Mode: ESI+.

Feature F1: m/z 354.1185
74.0971; 999 [C4H12N+]
173.0971; 103 [C12H13O+]
185.0961; 89 [C13H13O+]
187.0751; 95 [C12H11O2+]
204.1034; 104 [C12H14NO2+]
221.1303; 130
230.0813; 100 [C13H12NO3+]
234.1130; 78 [C13H16NO3+]
244.0977; 149 [C14H14NO3+]
246.1132; 150 [C14H16NO3+]
262.1106; 95
272.0948; 115
272.1289; 90
276.0884; 82 [C14H14NO5+ (C2H6O3 lost)]
290.0697; 83
290.1040; 239 [C15H16NO5+ (CH2O2 + H2O lost)]
294.0984; 130 [C14H16NO6+ (C2H4O2 lost)]
308.1154; 161
318.0973; 116 [C16H16NO6+ (2 H2O lost)]
318.1344; 84
336.1048; 308
336.1460; 137
ID: Ion formula C16H20NO8+; adduct and structure open. Estimated probability 0.94. Elutes at 2.4 min.

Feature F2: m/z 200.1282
55.0550; 19
62.0607; 91 [C2H8NO+]
67.0548; 18
69.0704; 23
83.0860; 50 [C6H11+]
86.0608; 11
93.0704; 44 [C7H9+]
95.0860; 35
98.0604; 34
110.0967; 112 [C7H12N+ (C3H6O3 lost)]
111.0806; 23
138.0914; 53 [C8H12NO+ (C2H6O2 lost)]
139.0755; 49 [C8H11O2+ (C2H7NO lost)]
154.1228; 47 [C9H16NO+ (CH2O2 lost)]
156.1020; 39
182.0801; 16
182.1176; 999 [C10H16NO2+ (H2O lost)]
183.1016; 17
200.1280; 668 [C10H18NO3+ precursor]
ID: Ion formula C10H18NO3+; adduct and structure open. Estimated probability 0.96. Elutes at 2.5 min.

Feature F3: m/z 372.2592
57.0706; 16
74.0971; 201
87.0446; 33
89.0602; 999 [C4H9O2+]
107.0709; 24
110.0607; 13
133.0861; 585 [C6H13O3+]
159.0808; 16
164.1439; 15
177.1120; 125 [C8H17O4+]
195.1227; 15
218.9032; 37
221.1393; 15
239.1492; 21
283.1763; 20
291.0853; 16
291.1218; 12
308.1136; 13
309.0970; 15
319.1186; 15
327.2009; 119
337.0928; 18
ID: Ion formula C16H38NO8+; adduct and structure open. Likely class: Organooxygen compounds. Estimated probability 0.99. Elutes at 2.5 min.

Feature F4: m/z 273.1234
93.0702; 51 [C7H9+]
122.0605; 58 [C7H8NO+]
143.0858; 76 [C11H11+]
157.1012; 76 [C12H13+]
162.0914; 58 [C10H12NO+]
165.0662; 78 [C8H9N2O2+]
171.0807; 77 [C12H11O+]
171.1168; 70 [C13H15+]
183.1171; 47 [C14H15+ (CH2N2O3 lost)]
185.0960; 86 [C13H13O+ (C2H4N2O2 lost)]
186.0909; 54
199.0757; 62 [C13H11O2+ (C2H6N2O lost)]
199.1113; 94
200.1070; 81 [C13H14NO+ (C2H3NO2 lost)]
213.0913; 68 [C14H13O2+ (CH4N2O lost)]
214.0857; 74
218.1742; 112
227.0704; 62 [C14H11O3+ (CH6N2 lost)]
227.1057; 100
228.1022; 133 [C14H14NO2+ (CH3NO lost)]
255.1136; 146 [C15H15N2O2+ (H2O lost)]
273.1229; 999 [C15H17N2O3+ precursor]
ID: Ion formula C15H17N2O3+; adduct and structure open. Estimated probability 0.93. Elutes at 2.6 min.

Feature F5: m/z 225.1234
95.0495; 15
105.0703; 15
107.0858; 20
109.0654; 17
123.0803; 19
133.0647; 14
137.0598; 18
141.1385; 16
151.0867; 237 [C8H11N2O+ (C3H6O2 lost)]
161.0591; 15
161.0961; 19
165.0915; 17
175.0868; 48 [C10H11N2O+ (CH6O2 lost)]
179.0695; 26
179.1183; 21
183.1129; 999 [C9H15N2O2+ (C2H2O lost)]
193.0973; 157 [C10H13N2O2+ (CH4O lost)]
197.0961; 23
207.1138; 147 [C11H15N2O2+ (H2O lost)]
207.1859; 19
220.0089; 23
225.1256; 38 [C11H17N2O3+ precursor]
ID: Ion formula C11H17N2O3+; adduct and structure open. Estimated probability 1.00. Elutes at 2.9 min.

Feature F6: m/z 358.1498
57.0705; 120 [C4H9+]
74.0971; 999
89.0602; 269 [C4H9O2+]
133.0862; 132 [C6H13O3+]
147.0811; 41 [C10H11O+]
159.0799; 37
161.0965; 38
187.1116; 41 [C13H15O+]
189.0908; 50 [C12H13O2+]
190.1591; 35
220.9019; 34
231.1017; 44 [C14H15O3+]
235.0975; 35
249.1123; 46 [C14H17O4+]
259.0958; 49
277.1082; 107 [C15H17O5+ (CH7NO3 lost)]
287.0931; 47 [C16H15O5+ (H9NO3 lost)]
294.1035; 35
295.1179; 75 [C15H19O6+ (CH5NO2 lost)]
305.1014; 47
323.1130; 79 [C16H19O7+ (H2O + NH3 lost)]
341.1250; 55 [C16H21O8+ (NH3 lost)]
ID: Tentative composition C16H24NO8+. Estimated probability 0.68. Elutes at 3.0 min.

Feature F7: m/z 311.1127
59.0498; 804 [C3H7O+]
74.0971; 181
89.0602; 999 [C4H9O2+]
105.0705; 188 [C8H9+]
119.0858; 203 [C9H11+]
133.0861; 232 [C6H13O3+]
138.0915; 535
145.1012; 183 [C11H13+]
149.0962; 421 [C10H13O+]
159.0809; 223 [C11H11O+]
161.0958; 231 [C11H13O+]
163.0748; 182
173.0955; 186
177.0912; 269 [C11H13O2+]
187.0753; 187 [C12H11O2+]
191.1062; 192
201.0909; 270 [C13H13O2+]
205.0859; 319 [C12H13O3+]
219.1005; 286
247.0964; 349 [C14H15O4+ (CH2O2 + H2O lost)]
266.1389; 445
293.1512; 199
ID: Likely formula C15H18O7 ([M+H]+, ion C15H19O7+). Estimated probability 0.99. Elutes at 3.2 min.

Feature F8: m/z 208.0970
93.0702; 14 [C7H9+]
118.0654; 23 [C8H8N+ (C3H6O3 lost)]
119.0863; 15 [C9H11+ (C2H3NO3 lost)]
124.0762; 14 [C7H10NO+ (C4H4O2 lost)]
129.9205; 10
134.0592; 12
134.0958; 23
136.0756; 25 [C8H10NO+ (C3H4O2 lost)]
138.0916; 12 [C8H12NO+ (C3H2O2 lost)]
148.0751; 111 [C9H10NO+ (C2H4O2 lost)]
162.0553; 22 [C9H8NO2+ (C2H6O lost)]
162.0910; 88 [C10H12NO+ (CH2O2 lost)]
162.1281; 11
163.0729; 10
164.1068; 16 [C10H14NO+ (CO2 lost)]
166.1214; 11
180.0661; 19 [C9H10NO3+ (C2H4 lost)]
180.1024; 46 [C10H14NO2+ (CO lost)]
190.0507; 15
190.0862; 259 [C11H12NO2+ (H2O lost)]
190.1240; 13
208.0970; 999 [C11H14NO3+ precursor]
ID: Ion formula C11H14NO3+; adduct and structure open. Estimated probability 1.00. Elutes at 3.3 min.

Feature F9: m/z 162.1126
57.0706; 999 [C4H9+]
62.0244; 186 [CH4NO2+]
63.0448; 124 [C2H7O2+ (C5H9NO lost)]
73.0289; 11
79.9492; 11
88.0399; 54 [C3H6NO2+ (C4H10O lost)]
100.0762; 84 [C5H10NO+ (C2H6O2 lost)]
116.0707; 21
118.0865; 450 [C5H12NO2+ (C2H4O lost)]
138.9858; 24
139.9820; 22
144.1020; 100 [C7H14NO2+ (H2O lost)]
162.1147; 37 [C7H16NO3+ precursor]
ID: Ion formula C7H16NO3+; adduct and structure open. Likely class: Carboxylic acids and derivatives. Estimated probability 1.00. Elutes at 3.3 min.

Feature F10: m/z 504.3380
74.0970; 616
87.0445; 66 [C4H7O2+]
89.0602; 999 [C4H9O2+]
97.0652; 35
133.0860; 613 [C6H13O3+]
177.1119; 149 [C8H17O4+]
329.7505; 48
ID: Ion formula C22H50NO11+; adduct and structure open. Likely class: Organooxygen compounds. Estimated probability 0.99. Elutes at 3.3 min.

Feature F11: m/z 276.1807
55.0550; 33
70.0658; 169 [C4H8N+]
81.0705; 23
83.0860; 65 [C6H11+]
88.0762; 869 [C4H10NO+]
97.1018; 80 [C7H13+]
106.0866; 999 [C4H12NO2+]
107.0860; 41 [C8H11+]
111.0806; 21
125.0962; 89 [C8H13O+]
155.0704; 35
189.1116; 32
195.1015; 38
213.1117; 86
215.1281; 321 [C11H19O4+ (C2H7NO lost)]
218.8913; 70
230.0817; 27
230.1239; 31
240.1593; 77 [C13H22NO3+ (2 H2O lost)]
258.0771; 27
258.1145; 29
258.1704; 238 [C13H24NO4+ (H2O lost)]
ID: Likely formula C13H25NO5 ([M+H]+, ion C13H26NO5+). Estimated probability 0.96. Elutes at 3.5 min.
Candidates for C13H25NO5 [M+H]+, with the chance of each: O=C(O)CCCCCCCC(=O)OCCNCCO (in silico): 19% | O=C(O)CCCCCCCC(=O)N(CCO)CCO (in silico): 5% | something else: 76%

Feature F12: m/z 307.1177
119.0860; 448 [C9H11+]
131.0856; 430 [C10H11+]
143.0857; 405 [C11H11+]
145.1015; 648 [C11H13+]
157.1014; 450 [C12H13+]
159.0808; 498 [C11H11O+]
159.1169; 555 [C12H15+]
161.0959; 466 [C11H13O+]
171.1170; 492 [C13H15+]
173.0961; 823 [C12H13O+]
175.1113; 392 [C12H15O+]
187.0740; 439
187.1123; 605 [C13H15O+]
201.0915; 924 [C13H13O2+]
201.1279; 464 [C14H17O+]
215.1069; 999 [C14H15O2+ (C2H4O4 lost)]
217.1222; 416 [C14H17O2+ (C2H2O4 lost)]
233.1176; 422 [C14H17O3+ (C2H2O3 lost)]
243.1022; 885 [C15H15O3+ (CH2O2 + H2O lost)]
247.0976; 422 [C14H15O4+ (C2H4O2 lost)]
261.1135; 841 [C15H17O4+ (CH2O2 lost)]
289.1124; 552
ID: Likely formula C16H18O6 ([M+H]+, ion C16H19O6+). Estimated probability 0.80. Elutes at 3.5 min.

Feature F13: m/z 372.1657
57.0706; 112 [C4H9+]
69.0339; 30
74.0971; 999
95.0496; 48 [C6H7O+]
119.0858; 31
173.0958; 37
187.1110; 37
189.0913; 45 [C12H13O2+]
217.1218; 48
217.7908; 140
219.1003; 36
227.1071; 31
245.0810; 30
263.1270; 48
273.1116; 63
291.0866; 34
291.1220; 111
309.0964; 33
309.1330; 71
319.1173; 64
337.1273; 96
355.1362; 38
ID: Ion formula C17H26NO8+; adduct and structure open. Estimated probability 0.95. Elutes at 3.6 min.

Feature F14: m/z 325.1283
59.0499; 999 [C3H7O+]
74.0971; 694
89.0602; 292 [C4H9O2+]
109.0652; 205 [C7H9O+]
119.0857; 193 [C9H11+]
131.0851; 195 [C10H11+]
159.0805; 204 [C11H11O+]
161.0965; 213 [C11H13O+]
173.0963; 325 [C12H13O+]
175.1119; 191 [C12H15O+]
177.0913; 217 [C11H13O2+]
187.1112; 227
191.1069; 205 [C12H15O2+]
201.0909; 250 [C13H13O2+]
215.1070; 307 [C14H15O2+]
218.2454; 246
219.1009; 280
233.1170; 258 [C14H17O3+ (C2H4O4 lost)]
243.1021; 246 [C15H15O3+ (CH6O4 lost)]
247.0961; 214
261.1131; 332 [C15H17O4+ (CH2O2 + H2O lost)]
307.1224; 240
ID: Likely formula C16H20O7 ([M+H]+, ion C16H21O7+). Estimated probability 0.97. Elutes at 3.7 min.

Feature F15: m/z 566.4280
62.9345; 40
74.0971; 147 [C4H12N+]
96.0814; 87 [C6H10N+]
100.1125; 292 [C6H14N+]
114.0917; 372 [C6H12NO+]
196.1696; 311 [C12H22NO+]
209.1648; 117 [C12H21N2O+]
213.1963; 360 [C12H25N2O+]
223.1439; 54 [C12H19N2O2+]
226.1917; 32 [C12H24N3O+]
230.2228; 51 [C12H28N3O+]
308.2689; 62
309.2535; 112 [C16H31N5O+•]
322.2485; 69
326.2803; 260 [C18H36N3O2+]
339.2757; 48 [C18H35N4O2+]
421.3531; 45
435.3348; 101 [C24H43N4O3+]
439.3644; 175 [C24H47N4O3+]
453.3450; 61 [C24H45N4O4+]
548.4175; 399 [C30H54N5O4+ (H2O lost)]
566.4277; 999 [C30H56N5O5+ precursor]
ID: Likely formula C30H55N5O5 ([M+H]+, ion C30H56N5O5+). Likely class: Lactams. Estimated probability 0.95. Elutes at 4.5 min.

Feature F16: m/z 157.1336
53.9397; 20
69.0705; 199 [C5H9+ (C3H8N2O lost)]
72.0450; 846 [C3H6NO+ (C5H11N lost)]
74.9315; 12
74.9382; 37
84.0813; 14
92.9484; 19
97.0651; 11
112.0760; 999 [C6H10NO+ (C2H7N lost)]
115.9644; 80
126.9556; 13
129.0699; 33
133.9747; 44
142.0778; 94
157.1333; 112 [C8H17N2O+ precursor]
ID: Likely formula C8H16N2O ([M+H]+, ion C8H17N2O+). Estimated probability 0.96. Elutes at 4.6 min.
Candidates for C8H16N2O [M+H]+, with the chance of each: N,N-dimethylpiperidine-1-carboxamide, CN(C)C(=O)N1CCCCC1: 43% | something else: 57%

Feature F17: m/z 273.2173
62.0607; 359 [C2H8NO+]
69.0705; 47 [C5H9+]
81.0705; 42 [C6H9+]
83.0861; 55 [C6H11+]
93.0707; 41 [C7H9+]
107.0860; 48 [C8H11+]
149.1326; 81 [C11H17+]
157.1015; 57
166.1591; 169 [C11H20N+]
171.1170; 59
183.1171; 42
185.0961; 50
199.1120; 72
212.1644; 256 [C12H22NO2+ (C2H7NO lost)]
219.2782; 39
227.1069; 69
227.1426; 53
238.1802; 759 [C14H24NO2+ (H2O + NH3 lost)]
242.1052; 56
255.2067; 368 [C14H27N2O2+ (H2O lost)]
256.1907; 999 [C14H26NO3+ (NH3 lost)]
273.2189; 51 [C14H29N2O3+ precursor]
ID: Likely formula C14H28N2O3 ([M+H]+, ion C14H29N2O3+). Estimated probability 0.95. Elutes at 4.7 min.
Candidates for C14H28N2O3 [M+H]+, with the chance of each: N'-(2-hydroxyethyl)dodecanediamide, NC(=O)CCCCCCCCCCC(=O)NCCO: 29% | something else: 71%

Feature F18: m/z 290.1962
70.0661; 150 [C4H8N+]
83.0859; 41 [C6H11+]
88.0762; 804 [C4H10NO+]
97.1016; 66 [C7H13+]
106.0867; 999 [C4H12NO2+]
107.0862; 47 [C8H11+]
125.0965; 81 [C8H13O+]
133.0655; 34
135.0804; 33
159.1161; 49
162.8362; 34
171.1164; 36
177.0917; 55 [C11H13O2+]
216.1091; 45
229.1437; 140 [C12H21O4+ (C2H7NO lost)]
230.1210; 47
244.1038; 50
244.1381; 104
272.0563; 56
272.0970; 52
272.1306; 73
272.1859; 102 [C14H26NO4+ (H2O lost)]
ID: Likely formula C14H27NO5 ([M+H]+, ion C14H28NO5+). Estimated probability 0.95. Elutes at 4.7 min.
Candidates for C14H27NO5 [M+H]+, with the chance of each: O=C(O)CCCCCCCCC(=O)OCCNCCO (in silico): 11% | something else: 89%

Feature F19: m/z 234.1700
55.0548; 54 [C4H7+]
57.0341; 76 [C3H5O+]
57.0707; 37
62.0242; 50 [CH4NO2+]
69.0705; 210 [C5H9+]
71.0862; 107 [C5H11+]
73.0289; 37
79.0545; 39
81.0704; 808 [C6H9+]
99.0809; 391 [C6H11O+]
117.0912; 717 [C6H13O2+]
118.0865; 331 [C5H12NO2+]
131.0849; 24
135.1016; 999 [C6H15O3+ (C5H9NO lost)]
146.1051; 26
164.0713; 24
174.0910; 35
188.1083; 28
216.1021; 40
216.1592; 67 [C11H22NO3+ (H2O lost)]
218.7579; 43
218.7839; 59
ID: Ion formula C11H24NO4+; adduct and structure open. Likely class: Carboxylic acids and derivatives. Estimated probability 1.00. Elutes at 4.8 min.

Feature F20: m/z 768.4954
57.0343; 12
59.0498; 27
69.0705; 36
73.0291; 19
73.0655; 20
81.0704; 38
87.0446; 144 [C4H7O2+]
89.0602; 999 [C4H9O2+]
99.0809; 149 [C6H11O+]
103.0760; 15
107.0704; 23
113.0962; 14
131.0703; 31
133.0860; 502 [C6H13O3+]
143.1064; 20
175.0961; 17
177.1119; 107 [C8H17O4+]
688.9924; 14
ID: Likely formula C34H70O17 ([M+NH4]+, ion C34H74NO17+). Likely class: Organooxygen compounds. Estimated probability 0.91. Elutes at 5.1 min.
Candidates for C34H70O17 [M+NH4]+, with the chance of each: CCC(CO)(COCCOCCOCCOCCOCCOCCOCCO)COCCOCCOCCOCCOCCOCCOCCO (in silico): 7% | CCC(COCCOCCOCCOCCO)(COCCOCCOCCOCCOCCO)COCCOCCOCCOCCOCCO (in silico): 4% | something else: 89%

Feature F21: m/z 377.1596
74.0970; 129
107.0860; 98 [C8H11+]
119.0855; 136 [C9H11+]
157.1013; 127 [C12H13+]
171.1169; 127 [C13H15+]
183.1167; 119 [C14H15+]
187.1124; 99 [C13H15O+]
197.1320; 117
199.1122; 102 [C14H15O+]
211.1114; 125 [C15H15O+]
218.2472; 141
225.1283; 142 [C16H17O+]
243.1378; 110 [C16H19O2+]
253.1222; 119 [C17H17O2+]
267.1381; 123 [C18H19O2+]
271.1329; 119 [C17H19O3+]
285.1495; 183 [C18H21O3+ (C2H4O4 lost)]
299.1292; 119 [C18H19O4+ (C2H6O3 lost)]
313.1444; 205 [C19H21O4+ (CH2O2 + H2O lost)]
331.1540; 145 [C19H23O5+ (CH2O2 lost)]
359.1474; 180
377.1588; 999 [C20H25O7+ precursor]
ID: Ion formula C20H25O7+; adduct and structure open. Estimated probability 1.00. Elutes at 5.4 min.

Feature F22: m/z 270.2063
55.0549; 15
62.0607; 18
69.0704; 25
71.0861; 14
79.0547; 20
81.0701; 18
83.0860; 27
93.0702; 32
95.0858; 30
107.0855; 25
110.0967; 23
121.1011; 27
124.1119; 57 [C8H14N+]
129.0696; 14
158.1047; 17
180.1749; 101 [C12H22N+ (C3H6O3 lost)]
224.2012; 38
225.1605; 16
229.0601; 25
252.1511; 19
252.1958; 984 [C15H26NO2+ (H2O lost)]
270.2061; 999 [C15H28NO3+ precursor]
ID: Ion formula C15H28NO3+; adduct and structure open. Estimated probability 1.00. Elutes at 5.9 min.

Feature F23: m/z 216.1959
55.0550; 553 [C4H7+]
57.0706; 315 [C4H9+]
62.0606; 303
67.0548; 196 [C5H7+]
69.0704; 545 [C5H9+]
71.0860; 208 [C5H11+]
81.0705; 436 [C6H9+]
83.0861; 969 [C6H11+]
86.0970; 659
95.0860; 342 [C7H11+]
97.0650; 227 [C6H9O+]
97.1017; 633 [C7H13+]
107.0858; 450 [C8H11+]
111.0807; 248 [C7H11O+]
121.1015; 409 [C9H13+ (C3H13NO2 lost)]
125.0959; 195
128.1069; 494 [C7H14NO+ (C5H12O lost)]
133.9274; 225
151.9379; 527
163.1482; 999 [C12H19+ (2 H2O + NH3 lost)]
170.1183; 349
181.1591; 440 [C12H21O+ (H2O + NH3 lost)]
ID: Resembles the [M+H]+ spectrum of 12-Hydroxy lauric acid (O=C(O)CCCCCCCCCCCO, m/z 217.1798); the precursor differs by +HN -O. Likely C12H25NO2, observed as [M+H]+. Likely change: O replaced by NH (such as acid to amide). The scaffold is a hypothesis. Elutes at 6.1 min.

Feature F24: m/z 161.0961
55.0547; 25 [C4H7+]
55.9352; 27
78.9501; 45
79.0547; 32 [C6H7+ (C5H6O lost)]
91.0546; 86 [C7H7+ (C4H6O lost)]
105.0701; 334 [C8H9+ (C3H4O lost)]
114.9713; 39
117.0708; 28 [C9H9+ (C2H4O lost)]
119.0857; 328 [C9H11+ (C2H2O lost)]
119.9575; 46
121.0651; 26 [C8H9O+ (C3H4 lost)]
128.9508; 32
131.0856; 37 [C10H11+ (CH2O lost)]
133.0649; 581 [C9H9O+ (C2H4 lost)]
133.1013; 290 [C10H13+ (CO lost)]
137.9679; 34
137.9870; 173
137.9976; 35
143.0855; 89 [C11H11+ (H2O lost)]
146.0715; 41
161.0961; 999 [C11H13O+ precursor]
ID: Ion formula C11H13O+; adduct and structure open. Estimated probability 1.00. Elutes at 7.1 min.

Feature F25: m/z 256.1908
55.0550; 201 [C4H7+]
67.0548; 226 [C5H7+]
69.0342; 223 [C4H5O+]
69.0706; 294 [C5H9+]
81.0705; 510 [C6H9+]
83.0861; 594 [C6H11+]
93.0705; 230 [C7H9+]
95.0861; 489 [C7H11+]
97.0653; 213 [C6H9O+]
97.1017; 416 [C7H13+]
107.0859; 397 [C8H11+]
109.1016; 202 [C8H13+]
111.0805; 187 [C7H11O+]
121.1015; 256 [C9H13+]
125.0963; 211 [C8H13O+]
163.1482; 971 [C12H19+ (C2H7NO3 lost)]
173.1326; 354 [C13H17+ (CH9NO3 lost)]
175.1483; 146 [C13H19+ (CH7NO3 lost)]
181.1589; 483 [C12H21O+ (C2H5NO2 lost)]
210.1850; 153 [C13H24NO+ (CH2O2 lost)]
238.1804; 999 [C14H24NO2+ (H2O lost)]
245.1749; 984
ID: Ion formula C14H26NO3+; adduct and structure open. Estimated probability 0.98. Elutes at 7.4 min.

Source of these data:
Source given for the study: environmental samples
Mass spectrometer: Q Exactive
Setting: shipboard incubation experiment
Material: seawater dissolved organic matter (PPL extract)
Method: LC-MS/MS positive mode, Q Exactive
Data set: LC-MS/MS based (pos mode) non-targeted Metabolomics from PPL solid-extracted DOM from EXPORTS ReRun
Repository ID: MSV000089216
